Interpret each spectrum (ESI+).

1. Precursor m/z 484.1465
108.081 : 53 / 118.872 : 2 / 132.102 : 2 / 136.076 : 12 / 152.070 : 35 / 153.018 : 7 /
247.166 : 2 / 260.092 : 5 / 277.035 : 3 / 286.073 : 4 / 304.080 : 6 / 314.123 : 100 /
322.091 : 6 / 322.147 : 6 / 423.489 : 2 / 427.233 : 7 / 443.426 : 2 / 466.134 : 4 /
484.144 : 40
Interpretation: Ion C21H26NO12+, likely [M+H]+ of C21H25NO12; structure open. Estimated probability 0.93. RT = 1.9 min.
Assigned peaks: 484.144: precursor; 466.134: C21H24NO11+ (H2O lost); 322.091: C15H16NO7+; 314.123: C14H20NO7+; 260.092: C14H14NO4+; 153.018: C7H5O4+; 152.070: C8H10NO2+; 136.076: C8H10NO+; 108.081: C7H10N+

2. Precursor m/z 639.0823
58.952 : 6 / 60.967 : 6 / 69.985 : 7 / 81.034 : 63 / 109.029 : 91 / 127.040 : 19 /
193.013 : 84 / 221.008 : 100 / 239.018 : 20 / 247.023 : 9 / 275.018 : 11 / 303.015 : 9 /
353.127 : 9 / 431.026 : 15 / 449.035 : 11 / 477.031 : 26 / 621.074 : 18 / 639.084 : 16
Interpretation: The ion is best explained as C26H23O19+. RT = 3.6 min.
Assigned peaks: 639.084: precursor; 621.074: C26H21O18+ (H2O lost); 477.031: C20H13O14+; 449.035: C19H13O13+; 431.026: C19H11O12+; 275.018: C13H7O7+; 247.023: C12H7O6+; 239.018: C10H7O7+; 193.013: C9H5O5+; 127.040: C6H7O3+; 109.029: C6H5O2+; 81.034: C5H5O+

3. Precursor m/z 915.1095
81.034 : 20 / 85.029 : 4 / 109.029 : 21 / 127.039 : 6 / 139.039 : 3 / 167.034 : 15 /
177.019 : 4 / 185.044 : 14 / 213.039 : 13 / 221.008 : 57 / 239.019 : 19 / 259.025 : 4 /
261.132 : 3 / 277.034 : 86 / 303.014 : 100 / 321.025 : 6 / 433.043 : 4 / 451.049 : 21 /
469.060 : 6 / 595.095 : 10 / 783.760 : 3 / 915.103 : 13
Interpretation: Ion formula C39H31O26+; adduct and structure open. Estimated probability 0.96. RT = 3.6 min.
Assigned peaks: 915.103: precursor; 595.095: C25H23O17+; 469.060: C19H17O14+; 451.049: C19H15O13+; 321.025: C14H9O9+; 277.034: C13H9O7+; 239.019: C10H7O7+; 213.039: C9H9O6+; 185.044: C8H9O5+; 177.019: C9H5O4+; 167.034: C8H7O4+; 127.039: C6H7O3+; 109.029: C6H5O2+; 85.029: C4H5O2+; 81.034: C5H5O+

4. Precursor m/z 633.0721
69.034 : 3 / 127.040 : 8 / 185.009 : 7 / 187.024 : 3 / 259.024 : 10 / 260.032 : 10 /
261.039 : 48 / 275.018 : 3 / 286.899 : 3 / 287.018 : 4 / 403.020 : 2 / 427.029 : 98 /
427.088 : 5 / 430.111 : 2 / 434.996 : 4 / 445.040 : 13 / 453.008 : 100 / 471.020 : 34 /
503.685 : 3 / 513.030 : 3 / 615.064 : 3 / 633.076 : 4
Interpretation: Ion C27H21O18+, likely [M+H]+ of C27H20O18; structure open. Estimated probability 0.80. RT = 3.6 min.
Assigned peaks: 633.076: precursor; 471.020: C21H11O13+; 445.040: C20H13O12+; 427.029: C20H11O11+; 261.039: C13H9O6+; 259.024: C13H7O6+; 185.009: C7H5O6+; 127.040: C6H7O3+

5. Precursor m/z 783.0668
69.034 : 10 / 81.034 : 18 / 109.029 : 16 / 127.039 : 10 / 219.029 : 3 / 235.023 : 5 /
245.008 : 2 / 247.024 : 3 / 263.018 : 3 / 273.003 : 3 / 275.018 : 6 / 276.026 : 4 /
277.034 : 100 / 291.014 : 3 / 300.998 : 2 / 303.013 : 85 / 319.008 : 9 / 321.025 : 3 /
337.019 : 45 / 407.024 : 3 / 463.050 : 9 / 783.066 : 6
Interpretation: Ion formula C34H23O22+; adduct and structure open. Estimated probability 0.99. RT = 3.9 min.
Assigned peaks: 783.066: precursor; 463.050: C20H15O13+; 337.019: C14H9O10+; 277.034: C13H9O7+; 275.018: C13H7O7+; 235.023: C11H7O6+; 127.039: C6H7O3+; 109.029: C6H5O2+; 81.034: C5H5O+; 69.034: C4H5O+

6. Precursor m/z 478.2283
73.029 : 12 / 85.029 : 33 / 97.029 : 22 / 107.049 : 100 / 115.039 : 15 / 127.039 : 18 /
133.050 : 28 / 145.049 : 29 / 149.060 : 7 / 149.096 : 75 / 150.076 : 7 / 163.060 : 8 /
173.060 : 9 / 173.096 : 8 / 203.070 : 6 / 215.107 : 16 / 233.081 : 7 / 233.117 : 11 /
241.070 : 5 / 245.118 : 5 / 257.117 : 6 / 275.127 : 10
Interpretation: [M+NH4]+ of C21H32O11: CC(CCc1ccc(O)cc1)OC1OC(COC2OCC(O)(CO)C2O)C(O)C(O)C1O, or an isomer much like it. Estimated probability 0.95. RT = 4.0 min.
Assigned peaks: 257.117: C16H17O3+; 245.118: C15H17O3+; 241.070: C11H13O6+; 233.117: C14H17O3+; 233.081: C13H13O4+; 215.107: C14H15O2+; 203.070: C12H11O3+; 173.096: C12H13O+; 173.060: C11H9O2+; 163.060: C6H11O5+; 150.076: C5H12NO4+; 149.096: C10H13O+; 149.060: C9H9O2+; 145.049: C6H9O4+; 133.050: C5H9O4+; 127.039: C6H7O3+; 115.039: C5H7O3+; 107.049: C7H7O+; 97.029: C5H5O2+; 85.029: C4H5O2+; 73.029: C3H5O2+
Candidates for C21H32O11 [M+NH4]+, with the chance of each: CC(CCc1ccc(O)cc1)OC1OC(COC2OC(CO)C(O)C2O)C(O)C(O)C1O, p=0.20; CC(CCc1ccc(O)cc1)OC1OC(COC2OCC(O)(CO)C2O)C(O)C(O)C1O, p=0.08; CC(CCc1ccc(O)cc1)OC1OC(COC2OCC(O)C(O)C2O)C(O)C(O)C1O, p=0.07; something else, p=0.65

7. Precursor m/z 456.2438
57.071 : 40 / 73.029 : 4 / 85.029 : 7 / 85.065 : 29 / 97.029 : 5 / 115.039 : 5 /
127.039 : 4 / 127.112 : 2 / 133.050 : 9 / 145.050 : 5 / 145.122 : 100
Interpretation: Ion C19H38NO11+, likely [M+NH4]+ of C19H34O11; structure open. Estimated probability 0.99. RT = 4.0 min.
Assigned peaks: 145.122: C8H17O2+; 145.050: C6H9O4+; 133.050: C5H9O4+; 115.039: C5H7O3+; 97.029: C5H5O2+; 85.065: C5H9O+; 85.029: C4H5O2+; 57.071: C4H9+

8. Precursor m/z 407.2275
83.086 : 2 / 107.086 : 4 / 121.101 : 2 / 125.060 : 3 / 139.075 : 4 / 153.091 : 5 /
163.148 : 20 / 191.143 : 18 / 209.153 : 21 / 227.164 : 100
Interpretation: Ion formula C19H35O9+; adduct and structure open. Estimated probability 0.99. RT = 4.3 min.
Assigned peaks: 227.164: C13H23O3+; 209.153: C13H21O2+; 191.143: C13H19O+; 163.148: C12H19+; 153.091: C9H13O2+

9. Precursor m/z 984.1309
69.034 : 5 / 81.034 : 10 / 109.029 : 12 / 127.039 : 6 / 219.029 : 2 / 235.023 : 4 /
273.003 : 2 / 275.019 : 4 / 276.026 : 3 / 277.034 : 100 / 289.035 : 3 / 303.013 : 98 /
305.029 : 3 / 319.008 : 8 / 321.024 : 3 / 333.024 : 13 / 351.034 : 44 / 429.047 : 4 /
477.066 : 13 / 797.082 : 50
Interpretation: Ion formula C42H34NO27+; adduct and structure open. Estimated probability 0.98. RT = 4.3 min.
Assigned peaks: 797.082: C35H25O22+; 477.066: C21H17O13+; 351.034: C15H11O10+; 333.024: C15H9O9+; 277.034: C13H9O7+; 127.039: C6H7O3+; 109.029: C6H5O2+; 81.034: C5H5O+; 69.034: C4H5O+
Candidates for C42H30O27 [M+NH4]+, with the chance of each: COC(=O)C(=O)CC1C(=O)OC2C3COC(=O)c4cc(O)c(O)c(O)c4-c4c(cc(O)c(O)c4O)C(=O)OC2C(OC(=O)c2cc(O)c(O)c4c2C1C(=O)O4)C(OC(=O)c1cc(O)c(O)c(O)c1)O3, p=0.08; COC(=O)C1(O)C(=O)C2=C3C(=O)OC(C2O)C(C2OC(=O)c4cc(O)c(O)c(O)c4-c4c(cc(O)c(O)c4O)C(=O)OCC2OC(=O)c2cc(O)c(O)c(O)c2)OC(=O)c2cc(O)c(O)c(O)c2C31, p=0.04; something else, p=0.88

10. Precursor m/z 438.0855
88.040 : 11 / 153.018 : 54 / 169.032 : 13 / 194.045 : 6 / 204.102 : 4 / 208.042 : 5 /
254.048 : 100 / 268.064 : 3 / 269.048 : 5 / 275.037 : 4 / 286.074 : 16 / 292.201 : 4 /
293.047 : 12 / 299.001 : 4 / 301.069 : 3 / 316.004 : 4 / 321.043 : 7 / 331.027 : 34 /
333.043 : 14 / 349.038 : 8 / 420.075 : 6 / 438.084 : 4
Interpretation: Ion formula C19H20NO9S+; adduct and structure open. Estimated probability 0.97. RT = 4.3 min.
Assigned peaks: 438.084: precursor; 420.075: C19H18NO8S+ (H2O lost); 349.038: C16H13O7S+ (C3H7NO2 lost); 333.043: C16H13O6S+; 331.027: C16H11O6S+; 321.043: C15H13O6S+; 293.047: C14H13O5S+; 286.074: C12H16NO5S+; 269.048: C12H13O5S+; 254.048: C11H12NO4S+; 208.042: C10H10NO2S+; 194.045: C9H8NO4+; 169.032: C8H9O2S+; 153.018: C7H5O4+; 88.040: C3H6NO2+

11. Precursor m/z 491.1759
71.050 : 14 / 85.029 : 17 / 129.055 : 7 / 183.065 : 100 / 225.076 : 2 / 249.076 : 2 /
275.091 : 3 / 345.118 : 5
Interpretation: Ion formula C21H31O13+; adduct and structure open. Likely class: Organooxygen compounds. Estimated probability 1.00. RT = 4.4 min.
Assigned peaks: 345.118: C15H21O9+; 183.065: C9H11O4+; 129.055: C6H9O3+; 85.029: C4H5O2+; 71.050: C4H7O+

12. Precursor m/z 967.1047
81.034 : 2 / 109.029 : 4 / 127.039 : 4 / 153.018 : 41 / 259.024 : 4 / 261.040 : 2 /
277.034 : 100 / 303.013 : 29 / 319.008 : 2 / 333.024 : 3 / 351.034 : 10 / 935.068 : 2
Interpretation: Ion formula C42H31O27+; adduct and structure open. Likely class: Tannins. Estimated probability 0.95. RT = 4.5 min.
Assigned peaks: 351.034: C15H11O10+; 277.034: C13H9O7+; 153.018: C7H5O4+; 109.029: C6H5O2+

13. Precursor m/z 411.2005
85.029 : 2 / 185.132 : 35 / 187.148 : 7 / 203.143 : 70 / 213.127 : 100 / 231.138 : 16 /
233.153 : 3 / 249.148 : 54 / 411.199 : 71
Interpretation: Ion formula C21H31O8+; adduct and structure open. Estimated probability 1.00. RT = 4.5 min.
Assigned peaks: 411.199: precursor; 249.148: C15H21O3+; 231.138: C15H19O2+; 213.127: C15H17O+; 203.143: C14H19O+; 187.148: C14H19+; 185.132: C14H17+

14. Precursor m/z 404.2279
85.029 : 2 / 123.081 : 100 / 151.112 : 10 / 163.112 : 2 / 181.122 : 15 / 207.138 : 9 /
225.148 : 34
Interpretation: Ion C19H34NO8+, likely [M+NH4]+ of C19H30O8; structure open. Estimated probability 0.99. RT = 4.6 min.
Assigned peaks: 225.148: C13H21O3+; 207.138: C13H19O2+; 181.122: C11H17O2+; 151.112: C10H15O+; 123.081: C8H11O+
Candidates for C19H30O8 [M+NH4]+, with the chance of each: CC1=CC(=O)CC(C)(C)C1C1OC1C(C)OC1OC(CO)C(O)C(O)C1O (in silico), p=0.07; CC(=O)CCC1=C(C)C(=O)C(OC2OC(CO)C(O)C(O)C2O)CC1(C)C, p=0.06; something else, p=0.87

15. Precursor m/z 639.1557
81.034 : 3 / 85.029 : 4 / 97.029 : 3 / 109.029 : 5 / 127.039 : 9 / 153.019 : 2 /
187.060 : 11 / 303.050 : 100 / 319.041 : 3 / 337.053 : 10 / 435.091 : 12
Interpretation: Ion C28H31O17+, likely [M+H]+ of C28H30O17; structure open. Estimated probability 0.96. RT = 4.6 min.
Assigned peaks: 435.091: C20H19O11+; 303.050: C15H11O7+; 187.060: C8H11O5+; 127.039: C6H7O3+; 109.029: C6H5O2+; 85.029: C4H5O2+
Candidates for C28H30O17 [M+H]+, with the chance of each: CC(=O)OCC1OC(Oc2c(-c3ccc(O)c(O)c3)oc3cc(O)cc(O)c3c2=O)C(OC2OCC(O)C(O)C2O)C(O)C1O (in silico), p=0.15; something else, p=0.85

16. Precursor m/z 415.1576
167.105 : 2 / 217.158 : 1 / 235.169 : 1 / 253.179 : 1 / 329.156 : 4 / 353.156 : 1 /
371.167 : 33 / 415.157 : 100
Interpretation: Ion C17H28NaO10+, likely [M+Na]+ of C17H28O10; structure open. Estimated probability 0.97. RT = 4.7 min.
Assigned peaks: 415.157: precursor; 371.167: C16H28NaO8+ (CO2 lost); 329.156: C14H26NaO7+ (C3H2O3 lost); 167.105: C8H16NaO2+

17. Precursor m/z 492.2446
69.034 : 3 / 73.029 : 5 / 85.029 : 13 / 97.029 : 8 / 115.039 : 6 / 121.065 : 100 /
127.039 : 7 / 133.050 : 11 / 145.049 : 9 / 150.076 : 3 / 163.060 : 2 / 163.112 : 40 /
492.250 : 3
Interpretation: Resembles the [M+NH4]+ spectrum of 4-(4-Hydroxyphenyl)-2-butanyl 6-O-[(4xi)-alpha-L-threo-pentofuranosyl]-beta-D-glucopyranoside (CC(CCc1ccc(O)cc1)OC1OC(COC2OC(CO)C(O)C2O)C(O)C(O)C1O, m/z 478.2283); the precursor differs by +CH2. That gives C22H34O11 ([M+NH4]+). Probably one more CH2 (methylated form or homolog); the site is not known. The scaffold is a hypothesis. RT = 4.8 min.
Assigned peaks: 492.250: precursor; 163.112: C11H15O+; 163.060: C6H11O5+; 150.076: C5H12NO4+; 145.049: C6H9O4+; 133.050: C5H9O4+; 127.039: C6H7O3+; 121.065: C8H9O+; 115.039: C5H7O3+; 97.029: C5H5O2+; 85.029: C4H5O2+; 73.029: C3H5O2+; 69.034: C4H5O+

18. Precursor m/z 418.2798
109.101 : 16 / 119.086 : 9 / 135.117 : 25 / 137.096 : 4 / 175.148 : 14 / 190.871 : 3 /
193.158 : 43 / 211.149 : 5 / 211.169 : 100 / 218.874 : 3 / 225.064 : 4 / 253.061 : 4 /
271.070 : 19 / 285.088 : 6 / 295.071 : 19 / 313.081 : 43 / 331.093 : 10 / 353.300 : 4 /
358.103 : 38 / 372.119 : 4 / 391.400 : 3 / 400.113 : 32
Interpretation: Ion C21H40NO7+, likely [M+NH4]+ of C21H36O7; structure open. Estimated probability 0.96. RT = 4.8 min.
Assigned peaks: 211.169: C13H23O2+; 211.149: C16H19+; 193.158: C13H21O+; 175.148: C13H19+; 135.117: C10H15+; 119.086: C9H11+; 109.101: C8H13+

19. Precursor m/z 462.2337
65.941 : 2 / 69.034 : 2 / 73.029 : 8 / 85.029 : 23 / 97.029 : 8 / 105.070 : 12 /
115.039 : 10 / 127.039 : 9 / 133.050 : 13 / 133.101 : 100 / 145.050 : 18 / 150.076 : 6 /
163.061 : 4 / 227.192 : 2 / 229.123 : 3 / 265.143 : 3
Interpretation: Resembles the [M+NH4]+ spectrum of Rosarin (OCC1OC(OCC2OC(OCC=Cc3ccccc3)C(O)C(O)C2O)C(O)C1O, m/z 446.2021); the precursor differs by +CH4. That gives C21H32O10 ([M+NH4]+). The scaffold is a hypothesis. RT = 4.9 min.
Assigned peaks: 265.143: C15H21O4+; 163.061: C6H11O5+; 150.076: C5H12NO4+; 145.050: C6H9O4+; 133.101: C10H13+; 133.050: C5H9O4+; 127.039: C6H7O3+; 97.029: C5H5O2+; 85.029: C4H5O2+; 73.029: C3H5O2+; 69.034: C4H5O+

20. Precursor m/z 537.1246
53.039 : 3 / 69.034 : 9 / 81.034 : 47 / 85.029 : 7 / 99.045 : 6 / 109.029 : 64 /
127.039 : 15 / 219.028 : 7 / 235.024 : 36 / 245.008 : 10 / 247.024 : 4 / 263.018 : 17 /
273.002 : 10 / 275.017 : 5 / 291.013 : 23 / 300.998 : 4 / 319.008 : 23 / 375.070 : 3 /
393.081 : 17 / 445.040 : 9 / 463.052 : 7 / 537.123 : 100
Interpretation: Ion formula probably C24H25O14+. Estimated probability 0.81. RT = 5.0 min.
Assigned peaks: 537.123: precursor; 463.052: C20H15O13+ (C4H10O lost); 393.081: C18H17O10+; 375.070: C18H15O9+; 291.013: C13H7O8+; 275.017: C13H7O7+; 263.018: C12H7O7+; 247.024: C12H7O6+; 235.024: C11H7O6+; 219.028: C11H7O5+; 127.039: C6H7O3+; 109.029: C6H5O2+; 99.045: C5H7O2+; 85.029: C4H5O2+; 81.034: C5H5O+; 69.034: C4H5O+; 53.039: C4H5+

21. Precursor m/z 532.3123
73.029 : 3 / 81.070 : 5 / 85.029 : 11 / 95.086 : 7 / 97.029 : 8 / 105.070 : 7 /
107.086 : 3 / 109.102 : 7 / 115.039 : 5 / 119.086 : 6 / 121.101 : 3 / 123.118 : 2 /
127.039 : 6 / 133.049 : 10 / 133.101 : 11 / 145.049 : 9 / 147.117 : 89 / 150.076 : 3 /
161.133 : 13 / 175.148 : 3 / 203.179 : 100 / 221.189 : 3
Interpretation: Ion C26H46NO10+, likely [M+NH4]+ of C26H42O10; structure open. Likely class: Prenol lipids. Estimated probability 0.96. RT = 6.4 min.
Assigned peaks: 203.179: C15H23+; 161.133: C12H17+; 147.117: C11H15+; 145.049: C6H9O4+; 133.101: C10H13+; 133.049: C5H9O4+; 127.039: C6H7O3+; 119.086: C9H11+; 115.039: C5H7O3+; 109.102: C8H13+; 105.070: C8H9+; 97.029: C5H5O2+; 95.086: C7H11+; 85.029: C4H5O2+; 81.070: C6H9+

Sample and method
Species: Euphorbia
Acquired on: Orbitrap Fusion
This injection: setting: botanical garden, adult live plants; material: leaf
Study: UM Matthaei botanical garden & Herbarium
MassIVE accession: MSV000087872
